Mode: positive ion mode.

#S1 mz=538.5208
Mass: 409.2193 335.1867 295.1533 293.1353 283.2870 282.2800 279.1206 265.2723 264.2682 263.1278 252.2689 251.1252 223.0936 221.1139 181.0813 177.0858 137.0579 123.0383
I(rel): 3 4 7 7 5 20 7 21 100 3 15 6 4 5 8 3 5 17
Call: [M+H]+ of Cer 18:1;O2/16:0, C34H67NO3 (rule-based lipid annotation). Double-bond positions are not determined. It comes off at 13.0 min.

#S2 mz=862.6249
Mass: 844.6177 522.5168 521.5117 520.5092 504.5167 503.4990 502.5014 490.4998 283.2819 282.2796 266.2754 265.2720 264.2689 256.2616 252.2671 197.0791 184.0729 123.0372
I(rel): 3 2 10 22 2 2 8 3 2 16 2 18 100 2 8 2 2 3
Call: [M+H]+ of Hex2Cer 18:1;O2/16:0, C46H87NO13; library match, given at the level the spectrum supports. Double-bond positions are not determined. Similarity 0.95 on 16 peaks. It comes off at 11.4 min.

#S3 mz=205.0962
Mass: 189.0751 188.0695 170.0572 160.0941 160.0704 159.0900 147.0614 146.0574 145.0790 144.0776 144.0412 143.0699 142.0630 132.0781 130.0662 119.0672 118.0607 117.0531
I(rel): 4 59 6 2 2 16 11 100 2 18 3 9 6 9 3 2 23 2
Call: [M+H]+, C11H12N2O2, NC(Cc1c[nH]c2ccccc12)C(=O)O, Tryptophan [level 2] No standard was run, so an isomer is possible. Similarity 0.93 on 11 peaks. It comes off at 1.8 min.

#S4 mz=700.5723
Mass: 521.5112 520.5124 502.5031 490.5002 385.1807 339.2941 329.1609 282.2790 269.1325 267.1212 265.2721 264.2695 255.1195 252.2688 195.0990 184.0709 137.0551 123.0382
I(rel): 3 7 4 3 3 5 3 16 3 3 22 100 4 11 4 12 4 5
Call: Lipid: HexCer 18:1;O2/16:0 (C40H77NO8, [M+H]+). Double-bond positions are not determined. It comes off at 11.9 min.

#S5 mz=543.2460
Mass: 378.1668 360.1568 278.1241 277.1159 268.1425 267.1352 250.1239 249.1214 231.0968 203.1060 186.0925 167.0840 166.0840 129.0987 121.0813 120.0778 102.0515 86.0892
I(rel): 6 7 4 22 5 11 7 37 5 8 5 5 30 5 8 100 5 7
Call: C27H35N4O8+; most likely C27H34N4O8 as [M+H]+. No structure assigned. Estimated probability 0.96. It comes off at 3.9 min.
Candidates for C27H34N4O8 [M+H]+, with the chance of each: CC(O)C(NC(=O)C(CCC(=O)O)NC(=O)C(N)Cc1ccccc1)C(=O)NC(Cc1ccccc1)C(=O)O (in silico) (0.16); not listed (0.84)

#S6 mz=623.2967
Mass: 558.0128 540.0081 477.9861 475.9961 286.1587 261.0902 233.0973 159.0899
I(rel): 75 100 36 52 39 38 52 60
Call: Not annotated. It comes off at 3.8 min.

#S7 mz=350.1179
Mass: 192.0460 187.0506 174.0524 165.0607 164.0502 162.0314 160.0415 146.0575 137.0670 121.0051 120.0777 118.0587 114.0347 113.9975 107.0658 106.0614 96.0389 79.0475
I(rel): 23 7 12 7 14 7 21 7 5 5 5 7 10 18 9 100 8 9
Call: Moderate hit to Ampicillin, N(=C(O)C(N)c1ccccc1)C1C(=O)N2C1SC(C)(C)C2C(=O)O; C16H19N3O4S as [M+H]+. The formula is firmer than the structure. Class: Organoheterocyclic compounds / Lactams. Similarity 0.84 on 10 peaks. It comes off at 3.2 min.

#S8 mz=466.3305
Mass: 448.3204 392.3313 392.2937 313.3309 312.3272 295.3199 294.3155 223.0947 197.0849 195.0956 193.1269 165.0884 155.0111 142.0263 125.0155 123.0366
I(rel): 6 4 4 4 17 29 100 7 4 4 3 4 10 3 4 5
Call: C23H49NO6P+; most likely C23H48NO6P as [M+H]+. No structure assigned. Class: Glycerophospholipids. Estimated probability 0.97. It comes off at 8.7 min.
Candidates for C23H48NO6P [M+H]+, with the chance of each: CCCCCCCCC=CCCCCCCCCNCCOP(=O)(O)OCC(O)CO (in silico) (0.09); not listed (0.91)

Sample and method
Organism or sample type: Homo sapiens
MS platform: maXis
Study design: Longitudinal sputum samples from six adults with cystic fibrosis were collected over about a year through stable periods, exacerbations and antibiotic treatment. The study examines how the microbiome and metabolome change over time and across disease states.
Run details: method: Bruker maXis Impact II, C18 reversed-phase LC-MS/MS; material: sputum; extract: ethyl acetate and methanol; clinical group: cystic fibrosis
Data set: Longitudinal CF Sputum Samples
Repository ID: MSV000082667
